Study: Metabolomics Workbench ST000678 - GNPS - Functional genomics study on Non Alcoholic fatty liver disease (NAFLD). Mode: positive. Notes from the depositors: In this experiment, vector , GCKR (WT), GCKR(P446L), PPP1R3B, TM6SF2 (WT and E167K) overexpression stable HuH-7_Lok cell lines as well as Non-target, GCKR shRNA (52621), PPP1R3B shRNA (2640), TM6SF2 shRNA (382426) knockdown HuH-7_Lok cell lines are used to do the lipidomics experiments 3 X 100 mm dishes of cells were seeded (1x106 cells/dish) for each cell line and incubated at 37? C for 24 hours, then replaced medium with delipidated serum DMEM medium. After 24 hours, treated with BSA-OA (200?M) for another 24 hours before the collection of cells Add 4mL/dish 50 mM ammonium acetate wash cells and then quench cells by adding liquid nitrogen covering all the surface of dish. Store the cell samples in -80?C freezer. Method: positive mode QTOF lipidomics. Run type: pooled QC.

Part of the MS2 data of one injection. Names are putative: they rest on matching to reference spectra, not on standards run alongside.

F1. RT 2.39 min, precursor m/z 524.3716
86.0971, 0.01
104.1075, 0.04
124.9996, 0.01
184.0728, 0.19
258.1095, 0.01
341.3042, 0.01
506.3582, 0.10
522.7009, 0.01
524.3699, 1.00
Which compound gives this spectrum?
Level 3: LPC 18:0 | C26H54NO7P | [M+H]+.
Peak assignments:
104.1075: C5H14NO+
124.9996: C2H6O4P+
184.0728: C5H15NO4P+
341.3042: C21H41O3+
506.3582: C26H53NO6P+
524.3699: C26H55NO7P+ (precursor)

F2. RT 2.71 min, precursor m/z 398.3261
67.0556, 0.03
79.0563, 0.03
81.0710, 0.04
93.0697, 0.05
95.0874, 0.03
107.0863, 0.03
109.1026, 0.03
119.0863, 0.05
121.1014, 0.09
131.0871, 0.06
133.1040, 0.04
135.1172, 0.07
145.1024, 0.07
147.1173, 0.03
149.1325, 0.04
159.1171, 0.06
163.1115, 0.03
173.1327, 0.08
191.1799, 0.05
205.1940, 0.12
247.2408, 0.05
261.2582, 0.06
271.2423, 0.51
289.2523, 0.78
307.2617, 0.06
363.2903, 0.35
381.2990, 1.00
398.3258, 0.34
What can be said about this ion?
Ion formula C23H44NO4+; adduct and structure open.
Peak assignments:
93.0697: C7H9+
119.0863: C9H11+
121.1014: C9H13+
135.1172: C10H15+
149.1325: C11H17+
159.1171: C12H15+
173.1327: C13H17+
191.1799: C14H23+
205.1940: C15H25+
247.2408: C18H31+
261.2582: C19H33+
271.2423: C20H31+
289.2523: C20H33O+
307.2617: C20H35O2+
363.2903: C23H39O3+
381.2990: C23H41O4+
398.3258: C23H44NO4+ (precursor)

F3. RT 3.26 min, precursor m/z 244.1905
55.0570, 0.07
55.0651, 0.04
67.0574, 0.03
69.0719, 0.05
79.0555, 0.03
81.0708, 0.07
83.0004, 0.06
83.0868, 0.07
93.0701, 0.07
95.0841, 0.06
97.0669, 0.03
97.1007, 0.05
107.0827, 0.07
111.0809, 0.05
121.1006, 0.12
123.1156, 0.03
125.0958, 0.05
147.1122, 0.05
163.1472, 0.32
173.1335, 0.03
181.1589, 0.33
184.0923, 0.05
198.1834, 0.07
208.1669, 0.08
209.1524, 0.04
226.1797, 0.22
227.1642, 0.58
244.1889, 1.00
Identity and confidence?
Ion formula C13H26NO3+; adduct and structure open. Class: Fatty Acyls.
Peak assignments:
93.0701: C7H9+
97.1007: C7H13+
111.0809: C7H11O+
121.1006: C9H13+
125.0958: C8H13O+
163.1472: C12H19+
181.1589: C12H21O+
209.1524: C13H21O2+
226.1797: C13H24NO2+
227.1642: C13H23O3+
244.1889: C13H26NO3+ (precursor)
Chance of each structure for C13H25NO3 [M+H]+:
13-amino-13-oxotridecanoic acid, NC(=O)CCCCCCCCCCCC(=O)O (in silico) 0.11
other 0.89

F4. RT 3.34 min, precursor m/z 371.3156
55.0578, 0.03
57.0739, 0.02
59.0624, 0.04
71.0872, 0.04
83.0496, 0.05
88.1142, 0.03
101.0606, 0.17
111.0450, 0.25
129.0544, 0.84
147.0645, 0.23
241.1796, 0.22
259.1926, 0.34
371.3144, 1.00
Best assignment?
Level 2: Di(2-ethylhexyl) adipate | C22H42O4 | [M+H]+ | CCCCC(CC)COC(=O)CCCCC(=O)OCC(CC)CCCC. Class: Fatty Acyls.
Peak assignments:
83.0496: C5H7O+
129.0544: C6H9O3+
147.0645: C6H11O4+
241.1796: C14H25O3+ (*C(=O)CCCCC(=O)OCC(CC)CCCC)
371.3144: C22H43O4+ (precursor)

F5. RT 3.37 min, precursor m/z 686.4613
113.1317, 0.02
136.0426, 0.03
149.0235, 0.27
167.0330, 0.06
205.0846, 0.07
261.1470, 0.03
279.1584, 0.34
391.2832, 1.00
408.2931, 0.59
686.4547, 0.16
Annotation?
Ion formula C40H64NO8+; adduct and structure open. Another ion of the same compound would help confirm this.
Peak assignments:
149.0235: C8H5O3+
167.0330: C8H7O4+
205.0846: C12H13O3+
279.1584: C16H23O4+
391.2832: C24H39O4+
408.2931: C20H42NO7+
686.4547: C40H64NO8+ (precursor)

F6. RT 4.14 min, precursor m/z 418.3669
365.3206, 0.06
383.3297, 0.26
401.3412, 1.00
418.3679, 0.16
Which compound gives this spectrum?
Ion formula C27H48NO2+; adduct and structure open.
Peak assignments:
365.3206: C27H41+
383.3297: C27H43O+
401.3412: C27H45O2+
418.3679: C27H48NO2+ (precursor)

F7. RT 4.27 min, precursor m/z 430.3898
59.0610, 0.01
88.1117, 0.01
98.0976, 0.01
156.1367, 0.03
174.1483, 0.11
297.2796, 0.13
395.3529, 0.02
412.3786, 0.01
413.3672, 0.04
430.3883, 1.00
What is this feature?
Ion C25H52NO4+, likely [M+H]+ of C25H51NO4; structure open. Class: Fatty Acyls.
Peak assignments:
88.1117: C5H14N+
174.1483: C9H20NO2+
297.2796: C19H37O2+
395.3529: C25H47O3+
412.3786: C25H50NO3+
430.3883: C25H52NO4+ (precursor)
Chance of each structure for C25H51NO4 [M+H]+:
CCCCCCCCCCCCCCCC(=O)OC(C)CN(CC(C)O)CC(C)O (in silico) 0.17
other 0.83

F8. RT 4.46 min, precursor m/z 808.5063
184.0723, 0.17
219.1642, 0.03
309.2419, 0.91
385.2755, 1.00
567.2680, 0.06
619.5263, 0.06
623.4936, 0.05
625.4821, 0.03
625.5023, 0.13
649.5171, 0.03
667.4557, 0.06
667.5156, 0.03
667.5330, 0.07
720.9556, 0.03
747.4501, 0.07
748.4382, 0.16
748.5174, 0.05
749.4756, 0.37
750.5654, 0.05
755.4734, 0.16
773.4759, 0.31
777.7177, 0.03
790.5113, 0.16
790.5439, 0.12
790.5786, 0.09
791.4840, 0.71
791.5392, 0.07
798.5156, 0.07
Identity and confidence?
Ion formula C44H75NO10P+; adduct and structure open. Class: Glycerophospholipids.
Peak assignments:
184.0723: C5H15NO4P+
309.2419: C19H33O3+
567.2680: C29H44O9P+
619.5263: C39H71O5+
625.5023: C37H69O7+
749.4756: C42H70O9P+
755.4734: C40H70NO10P+•
773.4759: C44H70O9P+
791.4840: C44H72O10P+

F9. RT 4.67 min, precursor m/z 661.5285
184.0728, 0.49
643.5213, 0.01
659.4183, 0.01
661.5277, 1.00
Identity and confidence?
Fragments are those of a sphingomyelin. Mass fits SM 31:1;O2, C36H73N2O6P, as [M+H]+. Only the total of carbons and double bonds is known.
Peak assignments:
184.0728: C5H15NO4P+
661.5277: C36H74N2O6P+ (precursor)

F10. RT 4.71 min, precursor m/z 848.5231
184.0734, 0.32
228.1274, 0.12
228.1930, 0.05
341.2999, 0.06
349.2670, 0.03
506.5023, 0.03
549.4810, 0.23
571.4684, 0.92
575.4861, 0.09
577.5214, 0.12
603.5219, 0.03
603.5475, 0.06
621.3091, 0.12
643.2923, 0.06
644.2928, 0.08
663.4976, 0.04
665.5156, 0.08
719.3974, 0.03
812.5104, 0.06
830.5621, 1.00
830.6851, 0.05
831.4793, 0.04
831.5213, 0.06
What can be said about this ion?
Level 4: C43H79NO13P+.
Peak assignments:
184.0734: C5H15NO4P+
571.4684: C37H63O4+
575.4861: C33H67O7+
665.5156: C36H73O10+

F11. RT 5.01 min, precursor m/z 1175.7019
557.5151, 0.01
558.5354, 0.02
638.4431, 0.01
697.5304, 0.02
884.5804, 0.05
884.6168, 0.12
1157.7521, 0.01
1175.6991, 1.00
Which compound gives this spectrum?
Ion C57H104N2NaO21+, likely [M+Na]+ of C57H104N2O21; structure open. Class: Sphingolipids. Another ion of the same compound would help confirm this.
Peak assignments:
697.5304: C37H74N2NaO8+
1175.6991: C57H104N2NaO21+ (precursor)

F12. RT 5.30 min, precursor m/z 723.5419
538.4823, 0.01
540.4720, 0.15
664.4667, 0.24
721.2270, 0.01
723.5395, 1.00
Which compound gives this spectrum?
Ion C39H77N2NaO6P+, likely [M+Na]+ of C39H77N2O6P; structure open. Class: Sphingolipids.
Peak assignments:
540.4720: C34H63NNaO2+
664.4667: C36H68NNaO6P+
723.5395: C39H77N2NaO6P+ (precursor)

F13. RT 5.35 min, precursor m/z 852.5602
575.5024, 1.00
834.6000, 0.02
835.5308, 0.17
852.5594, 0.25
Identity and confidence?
Ion C43H83NO13P+, likely [M+NH4]+ of C43H79O13P; structure open. Class: Glycerophospholipids.
Peak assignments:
575.5024: C37H67O4+
835.5308: C43H80O13P+
852.5594: C43H83NO13P+ (precursor)

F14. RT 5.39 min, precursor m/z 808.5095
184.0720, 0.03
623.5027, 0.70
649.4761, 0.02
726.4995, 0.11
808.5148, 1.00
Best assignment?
[M+H]+ of PS 38:6, C44H74NO10P (rule-based lipid annotation).

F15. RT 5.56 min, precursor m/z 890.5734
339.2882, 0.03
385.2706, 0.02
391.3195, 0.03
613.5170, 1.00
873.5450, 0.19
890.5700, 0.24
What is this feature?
Fragments are those of a phosphatidylinositol. Mass fits PI 37:4, C46H81O13P, as [M+NH4]+.
Peak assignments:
613.5170: C40H69O4+
873.5450: C46H82O13P+
890.5700: C46H85NO13P+ (precursor)

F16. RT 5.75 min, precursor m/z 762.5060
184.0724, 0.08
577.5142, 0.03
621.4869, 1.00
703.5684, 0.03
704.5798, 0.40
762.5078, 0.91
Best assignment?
Ion formula C43H73NO8P+; adduct and structure open. Class: Glycerophospholipids.
Peak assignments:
184.0724: C5H15NO4P+
621.4869: C41H65O4+
762.5078: C43H73NO8P+ (precursor)

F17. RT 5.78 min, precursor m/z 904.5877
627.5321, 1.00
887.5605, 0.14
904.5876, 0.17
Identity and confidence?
Ion C47H87NO13P+, likely [M+NH4]+ of C47H83O13P; structure open.
Peak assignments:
627.5321: C41H71O4+
887.5605: C47H84O13P+
904.5876: C47H87NO13P+ (precursor)

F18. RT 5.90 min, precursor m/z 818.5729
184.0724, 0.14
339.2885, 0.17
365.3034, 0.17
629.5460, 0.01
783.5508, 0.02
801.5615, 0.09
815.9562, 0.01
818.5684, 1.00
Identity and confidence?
The ion is best explained as C47H81NO8P+.
Peak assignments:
184.0724: C5H15NO4P+
339.2885: C21H39O3+
365.3034: C23H41O3+
783.5508: C47H78NO6P+•
801.5615: C47H80NO7P+•
818.5684: C47H81NO8P+ (precursor)

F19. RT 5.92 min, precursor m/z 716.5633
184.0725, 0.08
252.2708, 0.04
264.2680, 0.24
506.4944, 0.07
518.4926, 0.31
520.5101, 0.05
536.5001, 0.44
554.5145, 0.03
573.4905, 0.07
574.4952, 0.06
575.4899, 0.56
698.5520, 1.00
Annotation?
Ion C40H78NO9+, likely [M+H]+ of C40H77NO9; structure open. Class: Sphingolipids.
Peak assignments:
264.2680: C18H34N+
506.4944: C33H64NO2+
518.4926: C34H64NO2+
520.5101: C34H66NO2+
575.4899: C33H67O7+
698.5520: C40H76NO8+

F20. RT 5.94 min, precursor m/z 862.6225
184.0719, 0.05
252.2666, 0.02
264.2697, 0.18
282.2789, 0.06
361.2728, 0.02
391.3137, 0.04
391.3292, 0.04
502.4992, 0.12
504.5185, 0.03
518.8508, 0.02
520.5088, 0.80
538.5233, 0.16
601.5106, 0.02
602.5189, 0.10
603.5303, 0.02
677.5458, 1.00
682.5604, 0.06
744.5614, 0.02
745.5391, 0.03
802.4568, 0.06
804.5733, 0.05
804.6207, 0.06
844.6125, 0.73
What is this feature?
Ion C46H88NO13+, likely [M+H]+ of C46H87NO13; structure open.
Peak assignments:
282.2789: C18H36NO+
502.4992: C34H64NO+
520.5088: C34H66NO2+
682.5604: C40H76NO7+
804.6207: C44H86NO11+
844.6125: C46H86NO12+

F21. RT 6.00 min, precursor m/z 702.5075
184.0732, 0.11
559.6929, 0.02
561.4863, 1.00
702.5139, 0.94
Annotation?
The ion is best explained as C38H73NO8P+.
Peak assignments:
184.0732: C5H15NO4P+
561.4863: C36H65O4+
702.5139: C38H73NO8P+ (precursor)

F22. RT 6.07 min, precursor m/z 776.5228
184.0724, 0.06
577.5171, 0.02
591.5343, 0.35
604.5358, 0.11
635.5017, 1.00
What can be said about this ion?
Ion formula C44H75NO8P+; adduct and structure open. Class: Glycerophospholipids.
Peak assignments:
184.0724: C5H15NO4P+
591.5343: C38H71O4+
635.5017: C42H67O4+
